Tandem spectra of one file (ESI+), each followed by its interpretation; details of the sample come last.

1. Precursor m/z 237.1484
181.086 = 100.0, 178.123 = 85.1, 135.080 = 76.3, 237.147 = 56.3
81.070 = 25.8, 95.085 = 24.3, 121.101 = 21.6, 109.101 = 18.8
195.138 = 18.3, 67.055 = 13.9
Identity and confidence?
The ion is C14H21O3+. Eluted at 4.7 min.
Peaks: 237.147 C14H21O3+ (precursor); 195.138 C12H19O2+ loss of C2H2O; 181.086 C10H13O3+ loss of C4H8; 135.080 C9H11O+ loss of C5H10O2; 121.101 C9H13+ loss of C5H8O3; 109.101 C8H13+ loss of C6H8O3; 95.085 C7H11+ loss of C7H10O3; 81.070 C6H9+ loss of C8H12O3; 67.055 C5H7+ loss of C9H14O3

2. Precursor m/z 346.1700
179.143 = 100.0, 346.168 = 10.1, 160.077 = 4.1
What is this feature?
The ion is C16H28NO5S+. Eluted at 4.7 min.
Peaks: 346.168 C16H28NO5S+ (precursor); 179.143 C12H19O+ loss of C4H9NO4S; 160.077 C10H10NO+ loss of C6H18O4S

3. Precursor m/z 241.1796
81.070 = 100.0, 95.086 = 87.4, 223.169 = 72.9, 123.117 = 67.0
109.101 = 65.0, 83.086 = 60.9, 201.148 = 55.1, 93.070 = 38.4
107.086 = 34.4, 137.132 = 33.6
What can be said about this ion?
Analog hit: FA 18:1;O2 | [M+H-H2O]+ | delta -56.0626 | -C4H8. That gives C14H25O3+. Treat the relationship as a lead only. Eluted at 4.8 min.
Peaks: 223.169 C14H23O2+ loss of H2O; 137.132 C10H17+ loss of C4H8O3; 123.117 C9H15+ loss of C5H10O3; 109.101 C8H13+ loss of C6H12O3; 107.086 C8H11+ loss of C6H14O3; 95.086 C7H11+ loss of C7H14O3; 93.070 C7H9+ loss of C7H16O3; 83.086 C6H11+ loss of C8H14O3; 81.070 C6H9+ loss of C8H16O3

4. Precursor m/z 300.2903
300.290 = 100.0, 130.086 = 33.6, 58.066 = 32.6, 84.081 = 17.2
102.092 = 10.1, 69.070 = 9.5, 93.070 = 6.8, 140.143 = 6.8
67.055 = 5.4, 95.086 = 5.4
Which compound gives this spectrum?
The ion is C18H38NO2+. Eluted at 4.8 min.
Peaks: 300.290 C18H38NO2+ (precursor); 140.143 C9H18N+ loss of C9H20O2; 130.086 C6H12NO2+ loss of C12H26; 102.092 C5H12NO+ loss of C13H26O; 95.086 C7H11+; 93.070 C7H9+; 84.081 C5H10N+; 69.070 C5H9+; 67.055 C5H7+; 58.066 C3H8N+

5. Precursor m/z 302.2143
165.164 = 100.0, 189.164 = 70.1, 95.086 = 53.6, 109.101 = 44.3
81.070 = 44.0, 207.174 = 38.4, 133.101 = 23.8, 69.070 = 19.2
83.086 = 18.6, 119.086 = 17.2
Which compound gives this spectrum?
Ion formula probably C16H32NO2S+. Eluted at 5.2 min.
Peaks: 207.174 C14H23O+ loss of C2H9NOS; 189.164 C14H21+ loss of C2H11NO2S; 165.164 C12H21+ loss of C4H11NO2S; 133.101 C10H13+ loss of C6H19NO2S; 119.086 C9H11+ loss of C7H21NO2S; 109.101 C8H13+ loss of C8H19NO2S; 95.086 C7H11+; 83.086 C6H11+; 81.070 C6H9+; 69.070 C5H9+

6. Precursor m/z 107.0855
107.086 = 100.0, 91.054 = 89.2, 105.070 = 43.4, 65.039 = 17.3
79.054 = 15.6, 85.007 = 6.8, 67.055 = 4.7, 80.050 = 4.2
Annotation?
The ion is C8H11+. Eluted at 5.6 min.
Peaks: 107.086 C8H11+ (precursor); 91.054 C7H7+ loss of CH4; 79.054 C6H7+ loss of C2H4; 67.055 C5H7+ loss of C3H4; 65.039 C5H5+ loss of C3H6

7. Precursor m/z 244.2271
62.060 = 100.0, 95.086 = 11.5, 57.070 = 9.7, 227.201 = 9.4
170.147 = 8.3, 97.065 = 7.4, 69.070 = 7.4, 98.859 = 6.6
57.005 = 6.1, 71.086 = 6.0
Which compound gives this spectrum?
Level 3: NAE 12:0 | C14H29NO2 | [M+H]+. Eluted at 5.7 min.
Peaks: 227.201 C14H27O2+ loss of NH3; 97.065 C6H9O+ loss of C8H21NO; 95.086 C7H11+ loss of C7H19NO2; 71.086 C5H11+ loss of C9H19NO2; 69.070 C5H9+ loss of C9H21NO2; 62.060 C2H8NO+ loss of C12H22O; 57.070 C4H9+ loss of C10H21NO2

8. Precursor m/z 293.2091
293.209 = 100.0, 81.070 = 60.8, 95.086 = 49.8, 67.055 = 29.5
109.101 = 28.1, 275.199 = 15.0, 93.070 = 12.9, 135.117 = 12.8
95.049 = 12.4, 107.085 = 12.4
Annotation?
The ion is C16H30NaO3+. This ion alone may not settle the call. Eluted at 6.4 min.
Peaks: 293.209 C16H30NaO3+ (precursor); 135.117 C10H15+ loss of C6H15NaO3; 109.101 C8H13+ loss of C8H17NaO3; 107.085 C8H11+ loss of C8H19NaO3; 95.086 C7H11+ loss of C9H19NaO3; 95.049 C6H7O+ loss of C10H23NaO2; 93.070 C7H9+; 81.070 C6H9+; 67.055 C5H7+

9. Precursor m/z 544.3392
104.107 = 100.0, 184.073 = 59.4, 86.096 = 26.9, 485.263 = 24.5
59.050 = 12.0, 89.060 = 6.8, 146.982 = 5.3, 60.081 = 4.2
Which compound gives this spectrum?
[M+H]+ of LPC 20:4, C28H50NO7P. Eluted at 6.5 min.
Peaks: 184.073 C5H15NO4P+; 104.107 C5H14NO+; 86.096 C5H12N+; 60.081 C3H10N+; 59.050 C3H7O+

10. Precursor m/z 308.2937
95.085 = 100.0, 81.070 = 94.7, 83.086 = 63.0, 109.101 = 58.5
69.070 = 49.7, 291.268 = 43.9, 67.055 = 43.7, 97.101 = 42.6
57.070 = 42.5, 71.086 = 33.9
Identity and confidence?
The ion is C20H38NO+. Eluted at 6.6 min.
Peaks: 291.268 C20H35O+ loss of NH3; 109.101 C8H13+ loss of C12H25NO; 97.101 C7H13+; 95.085 C7H11+; 83.086 C6H11+; 81.070 C6H9+; 71.086 C5H11+; 69.070 C5H9+; 67.055 C5H7+; 57.070 C4H9+

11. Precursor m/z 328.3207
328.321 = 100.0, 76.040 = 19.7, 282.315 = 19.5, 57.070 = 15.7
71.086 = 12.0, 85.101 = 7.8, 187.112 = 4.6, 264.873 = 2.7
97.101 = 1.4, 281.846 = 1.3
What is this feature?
Ion C20H42NO2+, likely [M+H]+ of C20H41NO2; structure open. Class: Carboxylic acids and derivatives. Eluted at 7.1 min.
Peaks: 328.321 C20H42NO2+ (precursor); 282.315 C19H40N+ loss of CH2O2; 97.101 C7H13+; 85.101 C6H13+; 76.040 C2H6NO2+; 71.086 C5H11+; 57.070 C4H9+
Structure candidates for C20H41NO2 [M+H]+, most likely first: 2-(octadecylamino)acetic acid, CCCCCCCCCCCCCCCCCCNCC(=O)O 21%; something else 79%

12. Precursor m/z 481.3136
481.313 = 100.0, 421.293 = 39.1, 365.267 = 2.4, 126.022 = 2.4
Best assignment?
Ion C25H46NaO7+, likely [M+Na]+ of C25H46O7; structure open. Class: Fatty Acyls. Eluted at 8.0 min.
Peaks: 481.313 C25H46NaO7+ (precursor); 421.293 C23H42NaO5+ loss of C2H4O2; 365.267 C20H38NaO4+ loss of C5H8O3
Structure candidates for C25H46O7 [M+Na]+, most likely first: CCCCCCCCCCCCCCCC(CC(=O)OC(CO)COC(C)=O)OC(C)=O 10%; something else 90%

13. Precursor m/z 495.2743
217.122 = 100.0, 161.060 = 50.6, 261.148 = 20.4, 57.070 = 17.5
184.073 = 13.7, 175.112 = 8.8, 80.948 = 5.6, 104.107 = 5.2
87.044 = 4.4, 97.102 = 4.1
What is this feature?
Ion formula probably C30H39O6+. Eluted at 8.0 min.
Peaks: 261.148 C16H21O3+; 217.122 C14H17O2+; 184.073 C9H12O4+•; 175.112 C12H15O+; 161.060 C10H9O2+; 97.102 C7H13+; 87.044 C4H7O2+; 57.070 C4H9+

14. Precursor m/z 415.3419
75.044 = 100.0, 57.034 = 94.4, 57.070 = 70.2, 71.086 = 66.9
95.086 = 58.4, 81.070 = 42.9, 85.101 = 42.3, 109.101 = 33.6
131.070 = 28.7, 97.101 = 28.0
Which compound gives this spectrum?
The ion is C24H47O5+. Class: Glycerolipids. Eluted at 8.1 min.
Peaks: 131.070 C6H11O3+; 109.101 C8H13+; 97.101 C7H13+; 95.086 C7H11+; 85.101 C6H13+; 81.070 C6H9+; 75.044 C3H7O2+; 71.086 C5H11+; 57.070 C4H9+; 57.034 C3H5O+

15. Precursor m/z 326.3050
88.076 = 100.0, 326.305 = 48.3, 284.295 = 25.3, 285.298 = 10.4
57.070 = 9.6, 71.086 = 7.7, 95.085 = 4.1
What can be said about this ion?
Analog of Palmitoylethanolamide (CCCCCCCCCCCCCCCC(=O)NCCO); mass difference +26.0157, +C2H2. Likely C20H39NO2, observed as [M+H]+. The link is tentative. Eluted at 8.3 min.
Peaks: 326.305 C20H40NO2+ (precursor); 95.085 C7H11+; 88.076 C4H10NO+; 71.086 C5H11+; 57.070 C4H9+

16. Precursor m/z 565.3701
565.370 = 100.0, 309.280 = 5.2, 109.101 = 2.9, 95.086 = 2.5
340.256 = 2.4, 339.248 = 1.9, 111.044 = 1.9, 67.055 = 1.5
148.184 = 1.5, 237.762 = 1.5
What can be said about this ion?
Ion C30H54NaO8+, likely [M+Na]+ of C30H54O8; structure open. This ion alone may not settle the call. Eluted at 8.4 min.
Peaks: 565.370 C30H54NaO8+ (precursor); 309.280 C20H37O2+; 111.044 C6H7O2+; 109.101 C8H13+; 95.086 C7H11+; 67.055 C5H7+

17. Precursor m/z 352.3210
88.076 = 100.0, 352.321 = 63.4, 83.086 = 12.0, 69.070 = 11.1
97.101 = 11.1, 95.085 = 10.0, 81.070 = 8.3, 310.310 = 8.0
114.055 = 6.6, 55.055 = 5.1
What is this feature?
Ion C22H42NO2+, likely [M+H]+ of C22H41NO2; structure open. Eluted at 8.4 min.
Peaks: 352.321 C22H42NO2+ (precursor); 310.310 C20H40NO+ loss of C2H2O; 114.055 C5H8NO2+; 97.101 C7H13+; 95.085 C7H11+; 88.076 C4H10NO+; 83.086 C6H11+; 81.070 C6H9+; 69.070 C5H9+; 55.055 C4H7+
Structure candidates for C22H41NO2 [M+H]+, most likely first: 1-morpholin-4-yloctadec-9-en-1-one, CCCCCCCCC=CCCCCCCCC(=O)N1CCOCC1 45%; something else 55%

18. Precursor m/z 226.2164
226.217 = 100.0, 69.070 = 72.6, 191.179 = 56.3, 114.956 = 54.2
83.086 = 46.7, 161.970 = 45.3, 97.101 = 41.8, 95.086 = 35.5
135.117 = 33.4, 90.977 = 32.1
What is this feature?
The ion is C14H28NO+. Class: Fatty Acyls. Eluted at 9.1 min.
Peaks: 226.217 C14H28NO+ (precursor); 191.179 C14H23+ loss of H2O + NH3; 97.101 C7H13+ loss of C7H15NO; 95.086 C7H11+ loss of C7H17NO; 83.086 C6H11+ loss of C8H17NO; 69.070 C5H9+ loss of C9H19NO

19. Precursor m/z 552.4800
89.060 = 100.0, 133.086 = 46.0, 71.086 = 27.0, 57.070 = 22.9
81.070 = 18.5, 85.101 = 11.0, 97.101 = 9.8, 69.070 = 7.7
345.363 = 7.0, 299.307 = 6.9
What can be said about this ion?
Ion C30H66NO7+, likely [M+NH4]+ of C30H62O7; structure open. Class: Organooxygen compounds. Eluted at 9.2 min.
Peaks: 97.101 C7H13+; 85.101 C6H13+; 81.070 C6H9+; 71.086 C5H11+; 69.070 C5H9+; 57.070 C4H9+
Structure candidates for C30H62O7 [M+NH4]+, most likely first: CCCCCCCCCCCCCCCCCCOCCOCCOCCOCCOCCOCCO 62%; something else 38%

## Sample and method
Sample origin: Mus musculus
Mass spectrometer: Q Exactive
Study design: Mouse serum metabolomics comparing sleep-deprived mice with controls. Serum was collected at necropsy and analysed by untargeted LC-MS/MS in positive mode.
Treatment: control (no sleep deprivation)
Method: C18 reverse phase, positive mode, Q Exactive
Strain: C57BL/6N
Health: healthy
Material: serum
Extract: methanol-water (4:1)
Title: ONR Primary - plasma
